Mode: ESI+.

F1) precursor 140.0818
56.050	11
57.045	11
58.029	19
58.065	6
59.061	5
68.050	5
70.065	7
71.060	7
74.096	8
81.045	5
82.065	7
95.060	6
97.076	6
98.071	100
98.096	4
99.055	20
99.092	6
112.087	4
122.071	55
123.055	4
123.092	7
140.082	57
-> C6H10N3O+; most likely C6H9N3O as [M+H]+. No structure assigned. Retention time: 5.5 min.
Assigned peaks: m/z 56.050 C3H6N+; m/z 57.045 C2H5N2+; m/z 58.029 C2H4NO+; m/z 58.065 C3H8N+; m/z 59.061 C2H7N2+; m/z 68.050 C4H6N+; m/z 70.065 C4H8N+; m/z 71.060 C3H7N2+; m/z 81.045 C4H5N2+; m/z 82.065 C5H8N+; m/z 95.060 C5H7N2+; m/z 97.076 C5H9N2+; m/z 98.071 C4H8N3+; m/z 99.055 C4H7N2O+; m/z 112.087 C5H10N3+; m/z 122.071 C6H8N3+; m/z 123.055 C6H7N2O+; m/z 140.082 C6H10N3O+ precursor

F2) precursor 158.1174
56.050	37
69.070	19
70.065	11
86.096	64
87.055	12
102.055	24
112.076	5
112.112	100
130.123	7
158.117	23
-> C8H16NO2+; most likely C8H15NO2 as [M+H]+. No structure assigned. Likely class: Carboxylic acids and derivatives. Retention time: 5.5 min.
Possible structures for C8H15NO2 [M+H]+ (probability): 2-(ethenylamino)-4-methylpentanoic acid, C=CNC(CC(C)C)C(=O)O 0.13; 2-methyl-4-(2-methylpropyl)-1,3-oxazolidin-5-one, CC(C)CC1NC(C)OC1=O 0.04; something else 0.83
Assigned peaks: m/z 56.050 C3H6N+; m/z 69.070 C5H9+; m/z 70.065 C4H8N+; m/z 86.096 C5H12N+; m/z 102.055 C4H8NO2+; m/z 112.076 C6H10NO+; m/z 112.112 C7H14N+; m/z 130.123 C7H16NO+; m/z 158.117 C8H16NO2+ precursor

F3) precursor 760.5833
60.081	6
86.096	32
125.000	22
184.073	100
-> Lipid: PC 34:1 (C42H82NO8P, [M+H]+). Retention time: 5.5 min.
Assigned peaks: m/z 60.081 C3H10N+; m/z 86.096 C5H12N+; m/z 125.000 C2H6O4P+; m/z 184.073 C5H15NO4P+

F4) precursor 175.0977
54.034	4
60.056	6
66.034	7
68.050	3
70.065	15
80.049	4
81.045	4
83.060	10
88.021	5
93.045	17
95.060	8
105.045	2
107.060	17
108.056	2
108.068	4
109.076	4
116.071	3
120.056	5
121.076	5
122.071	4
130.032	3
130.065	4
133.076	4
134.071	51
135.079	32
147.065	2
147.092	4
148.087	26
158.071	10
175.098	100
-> Ion formula C9H11N4+; adduct and structure open. Retention time: 5.5 min.
Assigned peaks: m/z 54.034 C3H4N+; m/z 66.034 C4H4N+; m/z 68.050 C4H6N+; m/z 70.065 C4H8N+; m/z 80.049 C5H6N+; m/z 81.045 C4H5N2+; m/z 83.060 C4H7N2+; m/z 93.045 C5H5N2+; m/z 95.060 C5H7N2+; m/z 105.045 C6H5N2+; m/z 107.060 C6H7N2+; m/z 108.056 C5H6N3+; m/z 109.076 C6H9N2+; m/z 120.056 C6H6N3+; m/z 121.076 C7H9N2+; m/z 122.071 C6H8N3+; m/z 133.076 C8H9N2+; m/z 134.071 C7H8N3+; m/z 135.079 C7H9N3+•; m/z 148.087 C8H10N3+; m/z 158.071 C9H8N3+; m/z 175.098 C9H11N4+ precursor

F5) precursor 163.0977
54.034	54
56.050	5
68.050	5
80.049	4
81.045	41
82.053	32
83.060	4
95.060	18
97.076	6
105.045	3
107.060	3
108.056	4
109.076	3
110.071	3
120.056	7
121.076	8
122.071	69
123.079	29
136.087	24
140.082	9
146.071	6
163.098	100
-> Ion formula C8H11N4+; adduct and structure open. Retention time: 5.5 min.
Assigned peaks: m/z 54.034 C3H4N+; m/z 56.050 C3H6N+; m/z 68.050 C4H6N+; m/z 80.049 C5H6N+; m/z 81.045 C4H5N2+; m/z 83.060 C4H7N2+; m/z 95.060 C5H7N2+; m/z 97.076 C5H9N2+; m/z 105.045 C6H5N2+; m/z 107.060 C6H7N2+; m/z 108.056 C5H6N3+; m/z 109.076 C6H9N2+; m/z 110.071 C5H8N3+; m/z 120.056 C6H6N3+; m/z 121.076 C7H9N2+; m/z 122.071 C6H8N3+; m/z 123.079 C6H9N3+•; m/z 136.087 C7H10N3+; m/z 146.071 C8H8N3+; m/z 163.098 C8H11N4+ precursor

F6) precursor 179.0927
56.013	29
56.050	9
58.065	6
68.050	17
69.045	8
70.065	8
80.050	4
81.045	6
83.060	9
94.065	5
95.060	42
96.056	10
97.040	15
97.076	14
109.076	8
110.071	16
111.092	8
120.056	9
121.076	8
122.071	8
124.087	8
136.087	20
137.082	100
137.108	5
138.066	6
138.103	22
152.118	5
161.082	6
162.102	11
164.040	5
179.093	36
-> Ion formula C8H11N4O+; adduct and structure open. Retention time: 5.5 min.
Assigned peaks: m/z 56.013 C2H2NO+; m/z 56.050 C3H6N+; m/z 58.065 C3H8N+; m/z 68.050 C4H6N+; m/z 69.045 C3H5N2+; m/z 70.065 C4H8N+; m/z 80.050 C5H6N+; m/z 81.045 C4H5N2+; m/z 83.060 C4H7N2+; m/z 94.065 C6H8N+; m/z 95.060 C5H7N2+; m/z 96.056 C4H6N3+; m/z 97.040 C4H5N2O+; m/z 97.076 C5H9N2+; m/z 109.076 C6H9N2+; m/z 110.071 C5H8N3+; m/z 111.092 C6H11N2+; m/z 120.056 C6H6N3+; m/z 121.076 C7H9N2+; m/z 122.071 C6H8N3+; m/z 124.087 C6H10N3+; m/z 136.087 C7H10N3+; m/z 137.082 C6H9N4+; m/z 138.066 C6H8N3O+; m/z 161.082 C8H9N4+; m/z 179.093 C8H11N4O+ precursor

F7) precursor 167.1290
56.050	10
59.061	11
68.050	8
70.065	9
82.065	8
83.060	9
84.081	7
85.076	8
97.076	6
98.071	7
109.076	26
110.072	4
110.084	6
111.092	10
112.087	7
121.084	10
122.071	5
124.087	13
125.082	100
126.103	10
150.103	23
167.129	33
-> Ion formula C8H15N4+; adduct and structure open. Retention time: 5.5 min.
Assigned peaks: m/z 56.050 C3H6N+; m/z 59.061 C2H7N2+; m/z 68.050 C4H6N+; m/z 70.065 C4H8N+; m/z 82.065 C5H8N+; m/z 83.060 C4H7N2+; m/z 84.081 C5H10N+; m/z 85.076 C4H9N2+; m/z 97.076 C5H9N2+; m/z 98.071 C4H8N3+; m/z 109.076 C6H9N2+; m/z 110.072 C5H8N3+; m/z 111.092 C6H11N2+; m/z 112.087 C5H10N3+; m/z 122.071 C6H8N3+; m/z 124.087 C6H10N3+; m/z 125.082 C5H9N4+; m/z 126.103 C6H12N3+; m/z 150.103 C8H12N3+; m/z 167.129 C8H15N4+ precursor

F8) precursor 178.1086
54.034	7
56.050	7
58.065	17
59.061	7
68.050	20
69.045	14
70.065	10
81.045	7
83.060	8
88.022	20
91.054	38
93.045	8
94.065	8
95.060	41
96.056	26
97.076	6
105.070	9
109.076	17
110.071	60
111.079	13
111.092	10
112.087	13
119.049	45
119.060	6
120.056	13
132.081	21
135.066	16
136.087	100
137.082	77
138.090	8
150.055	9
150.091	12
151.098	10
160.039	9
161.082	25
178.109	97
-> Ion formula C8H12N5+; adduct and structure open. Retention time: 5.5 min.
Assigned peaks: m/z 54.034 C3H4N+; m/z 56.050 C3H6N+; m/z 58.065 C3H8N+; m/z 59.061 C2H7N2+; m/z 68.050 C4H6N+; m/z 69.045 C3H5N2+; m/z 70.065 C4H8N+; m/z 81.045 C4H5N2+; m/z 83.060 C4H7N2+; m/z 93.045 C5H5N2+; m/z 94.065 C6H8N+; m/z 95.060 C5H7N2+; m/z 96.056 C4H6N3+; m/z 97.076 C5H9N2+; m/z 109.076 C6H9N2+; m/z 110.071 C5H8N3+; m/z 111.092 C6H11N2+; m/z 112.087 C5H10N3+; m/z 119.060 C7H7N2+; m/z 120.056 C6H6N3+; m/z 135.066 C6H7N4+; m/z 136.087 C7H10N3+; m/z 137.082 C6H9N4+; m/z 151.098 C7H11N4+; m/z 161.082 C8H9N4+; m/z 178.109 C8H12N5+ precursor

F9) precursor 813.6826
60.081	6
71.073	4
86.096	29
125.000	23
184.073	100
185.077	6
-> Fragments are those of a sphingomyelin. Mass fits SM 42:2;O2, C47H93N2O6P, as [M+H]+. Retention time: 5.5 min.
Assigned peaks: m/z 60.081 C3H10N+; m/z 86.096 C5H12N+; m/z 125.000 C2H6O4P+; m/z 184.073 C5H15NO4P+

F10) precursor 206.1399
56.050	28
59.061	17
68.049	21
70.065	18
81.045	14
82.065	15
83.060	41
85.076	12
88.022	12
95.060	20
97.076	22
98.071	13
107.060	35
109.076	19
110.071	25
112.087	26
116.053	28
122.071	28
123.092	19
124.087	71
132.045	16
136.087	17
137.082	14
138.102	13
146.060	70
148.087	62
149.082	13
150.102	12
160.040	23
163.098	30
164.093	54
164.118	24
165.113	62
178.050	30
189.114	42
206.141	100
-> Ion formula C10H16N5+; adduct and structure open. Retention time: 5.5 min.
Assigned peaks: m/z 56.050 C3H6N+; m/z 59.061 C2H7N2+; m/z 68.049 C4H6N+; m/z 70.065 C4H8N+; m/z 81.045 C4H5N2+; m/z 82.065 C5H8N+; m/z 83.060 C4H7N2+; m/z 85.076 C4H9N2+; m/z 95.060 C5H7N2+; m/z 97.076 C5H9N2+; m/z 98.071 C4H8N3+; m/z 107.060 C6H7N2+; m/z 109.076 C6H9N2+; m/z 110.071 C5H8N3+; m/z 112.087 C5H10N3+; m/z 122.071 C6H8N3+; m/z 123.092 C7H11N2+; m/z 124.087 C6H10N3+; m/z 136.087 C7H10N3+; m/z 137.082 C6H9N4+; m/z 138.102 C7H12N3+; m/z 148.087 C8H10N3+; m/z 149.082 C7H9N4+; m/z 150.102 C8H12N3+; m/z 163.098 C8H11N4+; m/z 164.093 C7H10N5+; m/z 164.118 C9H14N3+; m/z 165.113 C8H13N4+; m/z 189.114 C10H13N4+; m/z 206.141 C10H16N5+ precursor

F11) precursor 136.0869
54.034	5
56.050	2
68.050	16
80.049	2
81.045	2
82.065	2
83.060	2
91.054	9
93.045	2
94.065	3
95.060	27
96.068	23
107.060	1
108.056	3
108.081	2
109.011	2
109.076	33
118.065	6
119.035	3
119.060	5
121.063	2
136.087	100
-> Ion formula C7H10N3+; adduct and structure open. Retention time: 5.5 min.
Assigned peaks: m/z 54.034 C3H4N+; m/z 56.050 C3H6N+; m/z 68.050 C4H6N+; m/z 80.049 C5H6N+; m/z 81.045 C4H5N2+; m/z 82.065 C5H8N+; m/z 83.060 C4H7N2+; m/z 93.045 C5H5N2+; m/z 94.065 C6H8N+; m/z 95.060 C5H7N2+; m/z 107.060 C6H7N2+; m/z 108.056 C5H6N3+; m/z 109.076 C6H9N2+; m/z 119.060 C7H7N2+; m/z 136.087 C7H10N3+ precursor

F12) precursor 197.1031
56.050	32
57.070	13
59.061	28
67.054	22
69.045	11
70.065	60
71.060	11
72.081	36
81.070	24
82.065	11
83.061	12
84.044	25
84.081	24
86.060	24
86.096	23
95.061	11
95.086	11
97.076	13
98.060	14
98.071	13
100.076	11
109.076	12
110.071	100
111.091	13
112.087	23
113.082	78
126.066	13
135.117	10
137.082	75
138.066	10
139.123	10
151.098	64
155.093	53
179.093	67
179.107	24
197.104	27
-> Best ion formula, uncertain: C8H13N4O2+. Retention time: 5.5 min.
Assigned peaks: m/z 56.050 C3H6N+; m/z 57.070 C4H9+; m/z 59.061 C2H7N2+; m/z 67.054 C5H7+; m/z 69.045 C3H5N2+; m/z 70.065 C4H8N+; m/z 71.060 C3H7N2+; m/z 72.081 C4H10N+; m/z 81.070 C6H9+; m/z 82.065 C5H8N+; m/z 83.061 C4H7N2+; m/z 84.044 C4H6NO+; m/z 84.081 C5H10N+; m/z 86.060 C4H8NO+; m/z 86.096 C5H12N+; m/z 95.061 C5H7N2+; m/z 97.076 C5H9N2+; m/z 98.060 C5H8NO+; m/z 98.071 C4H8N3+; m/z 100.076 C5H10NO+; m/z 109.076 C6H9N2+; m/z 110.071 C5H8N3+; m/z 111.091 C6H11N2+; m/z 112.087 C5H10N3+; m/z 113.082 C4H9N4+; m/z 126.066 C5H8N3O+; m/z 137.082 C6H9N4+; m/z 138.066 C6H8N3O+; m/z 151.098 C7H11N4+; m/z 155.093 C6H11N4O+; m/z 179.093 C8H11N4O+; m/z 197.104 C8H13N4O2+ precursor

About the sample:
Source: Mus musculus
Mass spectrometer: Q Exactive
This injection: material: colon contents; treatment: uninfected control; method: reverse phase C8, positive ESI, Q Exactive Plus, ddMS2; time: 12 days post infection
Dataset: Mice GIMap Large-Intestine Positive
Accession: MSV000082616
